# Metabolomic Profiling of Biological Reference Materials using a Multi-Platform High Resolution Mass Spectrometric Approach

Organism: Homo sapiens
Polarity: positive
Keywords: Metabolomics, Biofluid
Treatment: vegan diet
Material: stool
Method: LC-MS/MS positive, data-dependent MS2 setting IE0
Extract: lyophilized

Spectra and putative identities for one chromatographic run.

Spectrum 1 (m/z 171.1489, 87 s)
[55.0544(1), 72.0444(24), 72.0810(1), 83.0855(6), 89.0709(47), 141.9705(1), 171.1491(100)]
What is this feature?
C9H19N2O+; most likely C9H18N2O as [M+H]+. No structure assigned. Estimated probability 0.90.
Assigned peaks: 72.0444 C3H6NO+ (C6H13N lost); 83.0855 C6H11+ (C3H8N2O lost); 89.0709 C3H9N2O+ (C6H10 lost); 171.1491 precursor
Structure candidates for C9H18N2O [M+H]+, most likely first: 3-Cyclohexyl-1,1-dimethylurea, CN(C)C(=O)NC1CCCCC1 (28%); something else (72%)

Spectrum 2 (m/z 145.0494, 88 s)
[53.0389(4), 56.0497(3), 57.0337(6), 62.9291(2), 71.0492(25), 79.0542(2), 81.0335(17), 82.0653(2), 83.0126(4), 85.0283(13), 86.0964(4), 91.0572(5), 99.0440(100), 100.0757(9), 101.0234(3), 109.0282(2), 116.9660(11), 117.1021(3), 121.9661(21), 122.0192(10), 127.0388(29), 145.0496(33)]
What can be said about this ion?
Ion formula C6H9O4+; adduct and structure open. Estimated probability 1.00.
Assigned peaks: 53.0389 C4H5+ (C2H4O4 lost); 57.0337 C3H5O+ (C3H4O3 lost); 71.0492 C4H7O+ (C2H2O3 lost); 81.0335 C5H5O+ (CH2O2 + H2O lost); 85.0283 C4H5O2+ (C2H4O2 lost); 99.0440 C5H7O2+ (CH2O2 lost); 127.0388 C6H7O3+ (H2O lost); 145.0496 precursor

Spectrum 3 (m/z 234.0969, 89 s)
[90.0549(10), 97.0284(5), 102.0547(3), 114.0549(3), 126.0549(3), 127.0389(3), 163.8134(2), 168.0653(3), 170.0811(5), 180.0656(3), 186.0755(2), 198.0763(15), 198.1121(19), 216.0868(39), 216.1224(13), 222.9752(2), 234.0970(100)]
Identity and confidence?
Ion formula C9H16NO6+; adduct and structure open. Estimated probability 1.00.
Assigned peaks: 90.0549 C3H8NO2+ (C6H8O4 lost); 97.0284 C5H5O2+ (C4H11NO4 lost); 102.0547 C4H8NO2+ (C5H8O4 lost); 114.0549 C5H8NO2+ (C4H8O4 lost); 126.0549 C6H8NO2+ (C3H8O4 lost); 127.0389 C6H7O3+ (C3H9NO3 lost); 168.0653 C8H10NO3+ (CH6O3 lost); 170.0811 C8H12NO3+ (CH2O2 + H2O lost); 180.0656 C9H10NO3+ (3 H2O lost); 186.0755 C8H12NO4+ (CH4O2 lost); 198.0763 C9H12NO4+ (2 H2O lost); 216.0868 C9H14NO5+ (H2O lost); 234.0970 precursor

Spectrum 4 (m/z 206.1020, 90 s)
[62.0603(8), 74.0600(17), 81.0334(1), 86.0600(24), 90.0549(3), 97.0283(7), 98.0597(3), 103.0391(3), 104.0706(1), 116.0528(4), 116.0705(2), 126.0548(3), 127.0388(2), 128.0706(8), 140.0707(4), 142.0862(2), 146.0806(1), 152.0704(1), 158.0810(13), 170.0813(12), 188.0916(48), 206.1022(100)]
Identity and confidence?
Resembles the [M+H-H2O]+ spectrum of meglumine (CNCC(O)C(O)C(O)C(O)CO, m/z 178.1074); the precursor differs by +CO. That gives C8H16NO5+. The link is tentative.
Assigned peaks: 74.0600 C3H8NO+ (C5H8O4 lost); 86.0600 C4H8NO+ (C4H8O4 lost); 97.0283 C5H5O2+ (C3H11NO3 lost); 116.0705 C5H10NO2+ (C3H6O3 lost); 142.0862 C7H12NO2+ (CH2O2 + H2O lost); 152.0704 C8H10NO2+ (3 H2O lost); 170.0813 C8H12NO3+ (2 H2O lost); 188.0916 C8H14NO4+ (H2O lost); 206.1022 precursor

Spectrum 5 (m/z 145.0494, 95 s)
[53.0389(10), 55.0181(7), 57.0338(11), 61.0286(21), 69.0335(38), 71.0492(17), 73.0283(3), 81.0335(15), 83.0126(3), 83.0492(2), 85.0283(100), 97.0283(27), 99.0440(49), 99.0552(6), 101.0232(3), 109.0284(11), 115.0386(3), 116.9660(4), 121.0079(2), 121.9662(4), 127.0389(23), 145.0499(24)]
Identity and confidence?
Ion formula C6H9O4+; adduct and structure open. Estimated probability 1.00.
Assigned peaks: 53.0389 C4H5+ (C2H4O4 lost); 55.0181 C3H3O+ (C3H6O3 lost); 57.0338 C3H5O+ (C3H4O3 lost); 61.0286 C2H5O2+ (C4H4O2 lost); 69.0335 C4H5O+ (C2H4O3 lost); 71.0492 C4H7O+ (C2H2O3 lost); 81.0335 C5H5O+ (CH2O2 + H2O lost); 85.0283 C4H5O2+ (C2H4O2 lost); 97.0283 C5H5O2+ (CH4O2 lost); 99.0440 C5H7O2+ (CH2O2 lost); 109.0284 C6H5O2+ (2 H2O lost); 127.0389 C6H7O3+ (H2O lost); 145.0499 precursor

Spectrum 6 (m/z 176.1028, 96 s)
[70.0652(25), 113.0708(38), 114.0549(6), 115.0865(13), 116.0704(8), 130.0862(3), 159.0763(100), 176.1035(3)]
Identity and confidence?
[M+H]+ of Citrulline (C6H13N3O3); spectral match. NC(=O)NCCCC(N)C(=O)O.
Assigned peaks: 70.0652 C4H8N+ (C2H6N2O3 lost); 113.0708 C5H9N2O+ (CH5NO2 lost); 114.0549 C5H8NO2+ (CH6N2O lost); 115.0865 C5H11N2O+ (CH3NO2 lost); 116.0704 C5H10NO2+ (*CCCC(N)C(=O)O); 159.0763 C6H11N2O3+ (NH3 lost); 176.1035 precursor

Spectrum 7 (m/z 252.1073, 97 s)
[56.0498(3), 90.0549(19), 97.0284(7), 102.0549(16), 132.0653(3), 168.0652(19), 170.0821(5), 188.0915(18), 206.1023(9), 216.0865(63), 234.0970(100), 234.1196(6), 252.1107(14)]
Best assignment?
C9H18NO7+; most likely C9H17NO7 as [M+H]+. No structure assigned. Estimated probability 0.99.
Assigned peaks: 90.0549 C3H8NO2+ (C6H10O5 lost); 97.0284 C5H5O2+ (C4H13NO5 lost); 102.0549 C4H8NO2+ (C5H10O5 lost); 168.0652 C8H10NO3+ (CH8O4 lost); 170.0821 C8H12NO3+ (CH6O4 lost); 188.0915 C8H14NO4+ (CH2O2 + H2O lost); 206.1023 C8H16NO5+ (CH2O2 lost); 216.0865 C9H14NO5+ (2 H2O lost); 234.0970 C9H16NO6+ (H2O lost)
Structure candidates for C9H17NO7 [M+H]+, most likely first: N-(1-Deoxy-1-fructosyl)alanine, CC(NCC1(O)OC(CO)C(O)C1O)C(=O)O (21%); N-(1-deoxy-fructopyranos-1-yl)-alanine betaine, CC(NCC1(O)OCC(O)C(O)C1O)C(=O)O (16%); CC(NC(C=O)C(O)C(O)C(O)CO)C(=O)O (14%); CC(NCC(=O)C(O)C(O)C(O)CO)C(=O)O (4%); something else (45%)

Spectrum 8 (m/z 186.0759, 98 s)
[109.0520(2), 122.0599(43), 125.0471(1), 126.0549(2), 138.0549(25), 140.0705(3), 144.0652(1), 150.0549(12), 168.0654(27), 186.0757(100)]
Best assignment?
Ion formula C8H12NO4+; adduct and structure open. Estimated probability 0.98.
Assigned peaks: 122.0599 C7H8NO+ (CH2O2 + H2O lost); 138.0549 C7H8NO2+ (CH4O2 lost); 140.0705 C7H10NO2+ (CH2O2 lost); 150.0549 C8H8NO2+ (2 H2O lost); 168.0654 C8H10NO3+ (H2O lost); 186.0757 precursor

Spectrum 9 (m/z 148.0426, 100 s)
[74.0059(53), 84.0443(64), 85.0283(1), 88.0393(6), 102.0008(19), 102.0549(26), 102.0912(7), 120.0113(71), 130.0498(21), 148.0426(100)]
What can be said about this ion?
Ion formula C5H10NO2S+; adduct and structure open. Class: Carboxylic acids and derivatives. Estimated probability 0.94.
Assigned peaks: 74.0059 C2H4NS+ (C3H6O2 lost); 84.0443 C4H6NO+ (CH4OS lost); 88.0393 C3H6NO2+ (C2H4S lost); 102.0008 C3H4NOS+ (C2H6O lost); 102.0549 C4H8NO2+ (CH2S lost); 120.0113 C3H6NO2S+ (C2H4 lost); 148.0426 precursor

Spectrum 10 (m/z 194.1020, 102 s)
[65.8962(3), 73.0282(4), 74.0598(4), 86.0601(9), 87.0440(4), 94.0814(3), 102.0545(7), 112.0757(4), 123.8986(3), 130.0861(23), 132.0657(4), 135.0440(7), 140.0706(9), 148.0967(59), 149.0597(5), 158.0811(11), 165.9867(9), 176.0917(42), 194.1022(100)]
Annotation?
C7H16NO5+; most likely C7H15NO5 as [M+H]+. No structure assigned. Class: Carboxylic acids and derivatives. Estimated probability 0.98.
Assigned peaks: 73.0282 C3H5O2+ (C4H11NO3 lost); 74.0598 C3H8NO+ (C4H8O4 lost); 86.0601 C4H8NO+ (C3H8O4 lost); 87.0440 C4H7O2+ (C3H9NO3 lost); 102.0545 C4H8NO2+ (C3H8O3 lost); 112.0757 C6H10NO+ (CH6O4 lost); 130.0861 C6H12NO2+ (CH2O2 + H2O lost); 132.0657 C5H10NO3+ (C2H6O2 lost); 140.0706 C7H10NO2+ (3 H2O lost); 148.0967 C6H14NO3+ (CH2O2 lost); 158.0811 C7H12NO3+ (2 H2O lost); 176.0917 C7H14NO4+ (H2O lost); 194.1022 precursor

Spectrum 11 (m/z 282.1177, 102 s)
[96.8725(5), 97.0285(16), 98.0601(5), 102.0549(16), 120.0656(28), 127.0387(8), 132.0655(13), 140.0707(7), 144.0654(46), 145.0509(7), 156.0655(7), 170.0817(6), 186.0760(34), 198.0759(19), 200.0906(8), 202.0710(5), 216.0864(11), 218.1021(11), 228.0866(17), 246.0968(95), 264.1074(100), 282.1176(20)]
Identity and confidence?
C10H20NO8+; most likely C10H19NO8 as [M+H]+. No structure assigned. Estimated probability 0.99.
Assigned peaks: 97.0285 C5H5O2+ (C5H15NO6 lost); 98.0601 C5H8NO+ (C5H12O7 lost); 102.0549 C4H8NO2+ (C6H12O6 lost); 120.0656 C4H10NO3+ (C6H10O5 lost); 127.0387 C6H7O3+ (C4H13NO5 lost); 132.0655 C5H10NO3+ (C5H10O5 lost); 140.0707 C7H10NO2+ (C3H10O6 lost); 144.0654 C6H10NO3+ (C4H10O5 lost); 156.0655 C7H10NO3+ (C3H10O5 lost); 170.0817 C8H12NO3+ (C2H8O5 lost); 186.0760 C8H12NO4+ (C2H8O4 lost); 198.0759 C9H12NO4+ (CH8O4 lost); 202.0710 C8H12NO5+ (C2H8O3 lost); 216.0864 C9H14NO5+ (CH6O3 lost); 218.1021 C9H16NO5+ (CH2O2 + H2O lost); 228.0866 C10H14NO5+ (3 H2O lost); 246.0968 C10H16NO6+ (2 H2O lost); 264.1074 C10H18NO7+ (H2O lost); 282.1176 precursor
Structure candidates for C10H19NO8 [M+H]+, most likely first: CC(O)C(NCC1(O)OCC(O)C(O)C1O)C(=O)O (9%); CC(O)C(NCC(=O)C(O)C(O)C(O)CO)C(=O)O (6%); CC(O)C(NC(C=O)C(O)C(O)C(O)CO)C(=O)O (in silico) (6%); N-(1-Deoxy-1-fructosyl)threonine, CC(O)C(NCC1(O)OC(CO)C(O)C1O)C(=O)O (4%); something else (75%)

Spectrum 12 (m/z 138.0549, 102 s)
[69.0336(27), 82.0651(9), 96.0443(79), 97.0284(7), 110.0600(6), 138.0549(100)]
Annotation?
Ion formula C7H8NO2+; adduct and structure open. Possibly formed in the source. Estimated probability 1.00.
Assigned peaks: 69.0336 C4H5O+ (C3H3NO lost); 82.0651 C5H8N+ (C2O2 lost); 96.0443 C5H6NO+ (C2H2O lost); 97.0284 C5H5O2+ (C2H3N lost); 110.0600 C6H8NO+ (CO lost); 138.0549 precursor

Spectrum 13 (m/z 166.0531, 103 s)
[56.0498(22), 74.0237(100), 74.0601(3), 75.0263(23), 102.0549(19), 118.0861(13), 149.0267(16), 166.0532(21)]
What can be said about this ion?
Neutral formula C5H11NO3S ([M+H]+); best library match Methionine sulfoxide, SMILES CS(=O)CCC(N)C(=O)O.
Assigned peaks: 56.0498 C3H6N+ (C2H6O3S lost); 74.0237 C2H4NO2+ (C3H8OS lost); 74.0601 C3H8NO+ (C2H4O2S lost); 102.0549 C4H8NO2+ (*CCC(N)C(=O)O); 149.0267 C5H9O3S+ (NH3 lost); 166.0532 precursor

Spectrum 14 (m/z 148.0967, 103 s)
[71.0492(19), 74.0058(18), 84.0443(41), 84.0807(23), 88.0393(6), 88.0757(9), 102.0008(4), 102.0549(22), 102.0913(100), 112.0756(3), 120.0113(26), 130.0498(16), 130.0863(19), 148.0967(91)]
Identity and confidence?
Ion formula C6H14NO3+; adduct and structure open. Estimated probability 1.00.
Assigned peaks: 71.0492 C4H7O+ (C2H7NO2 lost); 84.0443 C4H6NO+ (C2H8O2 lost); 84.0807 C5H10N+ (CH2O2 + H2O lost); 88.0393 C3H6NO2+ (C3H8O lost); 88.0757 C4H10NO+ (C2H4O2 lost); 102.0549 C4H8NO2+ (C2H6O lost); 102.0913 C5H12NO+ (CH2O2 lost); 130.0863 C6H12NO2+ (H2O lost); 148.0967 precursor

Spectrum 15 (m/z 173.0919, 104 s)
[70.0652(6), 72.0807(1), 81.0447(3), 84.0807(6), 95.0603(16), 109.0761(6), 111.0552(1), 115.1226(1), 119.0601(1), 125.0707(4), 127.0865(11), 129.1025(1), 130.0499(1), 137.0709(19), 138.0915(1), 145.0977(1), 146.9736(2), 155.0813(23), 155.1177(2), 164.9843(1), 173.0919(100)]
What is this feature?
Ion formula C7H13N2O3+; adduct and structure open. Estimated probability 1.00.
Assigned peaks: 70.0652 C4H8N+ (C3H5NO3 lost); 81.0447 C4H5N2+ (C3H8O3 lost); 84.0807 C5H10N+ (C2H3NO3 lost); 95.0603 C5H7N2+ (C2H6O3 lost); 109.0761 C6H9N2+ (CH2O2 + H2O lost); 111.0552 C5H7N2O+ (C2H6O2 lost); 119.0601 C7H7N2+ (3 H2O lost); 125.0707 C6H9N2O+ (CH4O2 lost); 127.0865 C6H11N2O+ (CH2O2 lost); 129.1025 C6H13N2O+ (CO2 lost); 130.0499 C5H8NO3+ (C2H5N lost); 137.0709 C7H9N2O+ (2 H2O lost); 155.0813 C7H11N2O2+ (H2O lost); 173.0919 precursor

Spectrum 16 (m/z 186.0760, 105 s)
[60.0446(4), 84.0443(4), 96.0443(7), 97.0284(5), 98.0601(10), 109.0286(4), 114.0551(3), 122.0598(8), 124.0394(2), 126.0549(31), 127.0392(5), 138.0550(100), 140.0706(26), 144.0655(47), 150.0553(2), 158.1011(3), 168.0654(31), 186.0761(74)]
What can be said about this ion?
Ion formula C8H12NO4+; adduct and structure open. Possibly formed in the source. Estimated probability 1.00.
Assigned peaks: 60.0446 C2H6NO+ (C6H6O3 lost); 84.0443 C4H6NO+ (C4H6O3 lost); 96.0443 C5H6NO+ (C3H6O3 lost); 97.0284 C5H5O2+ (C3H7NO2 lost); 98.0601 C5H8NO+ (C3H4O3 lost); 122.0598 C7H8NO+ (CH2O2 + H2O lost); 126.0549 C6H8NO2+ (C2H4O2 lost); 127.0392 C6H7O3+ (C2H5NO lost); 138.0550 C7H8NO2+ (CH4O2 lost); 140.0706 C7H10NO2+ (CH2O2 lost); 144.0655 C6H10NO3+ (C2H2O lost); 168.0654 C8H10NO3+ (H2O lost); 186.0761 precursor

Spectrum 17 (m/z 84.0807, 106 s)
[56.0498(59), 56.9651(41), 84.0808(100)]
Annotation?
Ion formula C5H10N+; adduct and structure open. Possibly formed in the source. Estimated probability 1.00.
Assigned peaks: 56.0498 C3H6N+ (C2H4 lost); 84.0808 precursor

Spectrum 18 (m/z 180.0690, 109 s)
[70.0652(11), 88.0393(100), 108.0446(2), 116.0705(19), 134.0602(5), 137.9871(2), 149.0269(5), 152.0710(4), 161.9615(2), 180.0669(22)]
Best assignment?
Ion formula C6H14NO3S+; adduct and structure open. Estimated probability 1.00.
Assigned peaks: 70.0652 C4H8N+ (C2H6O3S lost); 88.0393 C3H6NO2+ (C3H8OS lost); 116.0705 C5H10NO2+ (CH4OS lost); 149.0269 C5H9O3S+ (CH5N lost); 180.0669 precursor

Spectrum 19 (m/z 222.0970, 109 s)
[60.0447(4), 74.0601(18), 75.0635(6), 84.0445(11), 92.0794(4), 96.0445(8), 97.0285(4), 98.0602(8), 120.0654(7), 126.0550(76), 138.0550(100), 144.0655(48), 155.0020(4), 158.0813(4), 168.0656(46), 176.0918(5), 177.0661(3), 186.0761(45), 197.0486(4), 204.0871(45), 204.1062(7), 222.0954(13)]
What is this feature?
N-acetylglucosamine, C8H15NO6, [M+H]+, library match (level 2). SMILES CC(=O)NC1C(O)OC(CO)C(O)C1O Alternative with the same formula: N-Acetyl-D-Mannosamine (CC(=O)NC(C=O)C(O)C(O)C(O)CO).
Assigned peaks: 60.0447 C2H6NO+ (C6H10O5 lost); 84.0445 C4H6NO+ (C4H10O5 lost); 96.0445 C5H6NO+ (C3H10O5 lost); 97.0285 C5H5O2+ (C3H11NO4 lost); 98.0602 C5H8NO+ (C3H8O5 lost); 126.0550 C6H8NO2+ (C2H8O4 lost); 138.0550 C7H8NO2+ (CH8O4 lost); 144.0655 C6H10NO3+ (C2H6O3 lost); 168.0656 C8H10NO3+ (3 H2O lost); 186.0761 C8H12NO4+ (2 H2O lost); 204.0871 C8H14NO5+ (H2O lost); 222.0954 precursor

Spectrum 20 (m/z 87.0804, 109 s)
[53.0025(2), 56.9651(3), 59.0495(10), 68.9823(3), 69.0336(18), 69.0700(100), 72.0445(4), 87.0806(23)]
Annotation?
C5H11O+; most likely C5H10O as [M+H]+. No structure assigned. Class: Organooxygen compounds. Estimated probability 0.93.
Assigned peaks: 59.0495 C3H7O+ (C2H4 lost); 69.0700 C5H9+ (H2O lost); 87.0806 precursor
Structure candidates for C5H10O [M+H]+, most likely first: 2-methyl-3-buten-2-ol, C=CC(C)(C)O (27%); Cyclopentanol, OC1CCCC1 (8%); 2-Pentanone, CCCC(C)=O (3%); Isovaleraldehyde, CC(C)CC=O (3%); 2-methylbutanal, CCC(C)C=O (3%); something else (56%)

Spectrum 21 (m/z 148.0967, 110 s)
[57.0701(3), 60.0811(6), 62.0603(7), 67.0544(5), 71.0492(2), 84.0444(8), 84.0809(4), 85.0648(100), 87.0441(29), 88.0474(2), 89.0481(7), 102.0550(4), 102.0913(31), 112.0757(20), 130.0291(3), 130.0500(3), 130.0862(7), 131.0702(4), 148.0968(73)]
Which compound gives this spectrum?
Ion formula C6H14NO3+; adduct and structure open. Class: Carboxylic acids and derivatives. Estimated probability 1.00.
Assigned peaks: 60.0811 C3H10N+ (C3H4O3 lost); 62.0603 C2H8NO+ (C4H6O2 lost); 67.0544 C5H7+ (CH7NO3 lost); 84.0444 C4H6NO+ (C2H8O2 lost); 84.0809 C5H10N+ (CH2O2 + H2O lost); 85.0648 C5H9O+ (CH5NO2 lost); 87.0441 C4H7O2+ (C2H7NO lost); 102.0913 C5H12NO+ (CH2O2 lost); 112.0757 C6H10NO+ (2 H2O lost); 130.0862 C6H12NO2+ (H2O lost); 131.0702 C6H11O3+ (NH3 lost); 148.0968 precursor

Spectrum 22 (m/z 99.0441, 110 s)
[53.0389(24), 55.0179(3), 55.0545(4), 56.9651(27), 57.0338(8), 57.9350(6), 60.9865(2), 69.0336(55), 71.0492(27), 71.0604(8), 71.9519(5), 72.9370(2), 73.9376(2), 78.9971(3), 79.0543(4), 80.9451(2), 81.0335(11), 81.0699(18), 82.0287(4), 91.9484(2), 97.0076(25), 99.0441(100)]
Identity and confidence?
Ion formula C5H7O2+; adduct and structure open. Estimated probability 0.99.
Assigned peaks: 53.0389 C4H5+ (CH2O2 lost); 55.0179 C3H3O+ (C2H4O lost); 55.0545 C4H7+ (CO2 lost); 57.0338 C3H5O+ (C2H2O lost); 69.0336 C4H5O+ (CH2O lost); 71.0492 C4H7O+ (CO lost); 81.0335 C5H5O+ (H2O lost); 99.0441 precursor

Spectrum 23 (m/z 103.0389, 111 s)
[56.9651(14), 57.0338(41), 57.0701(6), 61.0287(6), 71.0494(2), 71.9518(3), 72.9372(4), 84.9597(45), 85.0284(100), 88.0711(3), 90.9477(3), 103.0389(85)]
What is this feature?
C4H7O3+; most likely C4H6O3 as [M+H]+. No structure assigned. Estimated probability 0.99.
Assigned peaks: 57.0338 C3H5O+ (CH2O2 lost); 61.0287 C2H5O2+ (C2H2O lost); 85.0284 C4H5O2+ (H2O lost); 103.0389 precursor
Structure candidates for C4H6O3 [M+H]+, most likely first: Acetoacetic acid, CC(=O)CC(=O)O (9%); O=C1CC(O)CO1 (6%); 3,4-dihydroxybut-3-en-2-one, CC(=O)C(O)=CO (5%); something else (80%)

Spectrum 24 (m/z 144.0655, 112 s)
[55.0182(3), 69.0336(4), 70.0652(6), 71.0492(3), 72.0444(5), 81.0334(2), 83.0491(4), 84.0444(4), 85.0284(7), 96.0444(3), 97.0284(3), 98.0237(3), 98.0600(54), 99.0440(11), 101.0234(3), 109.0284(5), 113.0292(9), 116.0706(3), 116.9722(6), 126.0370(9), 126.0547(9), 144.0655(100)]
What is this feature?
Ion formula C6H10NO3+; adduct and structure open. Possibly formed in the source. Estimated probability 0.99.
Assigned peaks: 55.0182 C3H3O+ (C3H7NO2 lost); 69.0336 C4H5O+ (C2H5NO2 lost); 70.0652 C4H8N+ (C2H2O3 lost); 71.0492 C4H7O+ (C2H3NO2 lost); 72.0444 C3H6NO+ (C3H4O2 lost); 81.0334 C5H5O+ (CH5NO2 lost); 83.0491 C5H7O+ (CH3NO2 lost); 84.0444 C4H6NO+ (C2H4O2 lost); 85.0284 C4H5O2+ (C2H5NO lost); 96.0444 C5H6NO+ (CH4O2 lost); 97.0284 C5H5O2+ (CH5NO lost); 98.0237 C4H4NO2+ (C2H6O lost); 98.0600 C5H8NO+ (CH2O2 lost); 99.0440 C5H7O2+ (CH3NO lost); 101.0234 C4H5O3+ (C2H5N lost); 109.0284 C6H5O2+ (H2O + NH3 lost); 116.0706 C5H10NO2+ (CO lost); 126.0547 C6H8NO2+ (H2O lost); 144.0655 precursor

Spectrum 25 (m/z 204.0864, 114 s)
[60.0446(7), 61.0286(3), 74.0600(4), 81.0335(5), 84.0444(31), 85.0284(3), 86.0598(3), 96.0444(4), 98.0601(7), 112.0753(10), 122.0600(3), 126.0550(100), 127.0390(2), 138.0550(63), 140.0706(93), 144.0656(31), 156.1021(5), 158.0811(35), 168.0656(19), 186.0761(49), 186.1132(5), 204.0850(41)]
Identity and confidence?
Ion formula C8H14NO5+; adduct and structure open. Estimated probability 1.00.
Assigned peaks: 60.0446 C2H6NO+ (C6H8O4 lost); 81.0335 C5H5O+ (C3H9NO4 lost); 84.0444 C4H6NO+ (C4H8O4 lost); 96.0444 C5H6NO+ (C3H8O4 lost); 98.0601 C5H8NO+ (C3H6O4 lost); 112.0753 C6H10NO+ (C2H4O4 lost); 126.0550 C6H8NO2+ (C2H6O3 lost); 138.0550 C7H8NO2+ (CH6O3 lost); 140.0706 C7H10NO2+ (CH2O2 + H2O lost); 144.0656 C6H10NO3+ (C2H4O2 lost); 158.0811 C7H12NO3+ (CH2O2 lost); 168.0656 C8H10NO3+ (2 H2O lost); 186.0761 C8H12NO4+ (H2O lost); 204.0850 precursor
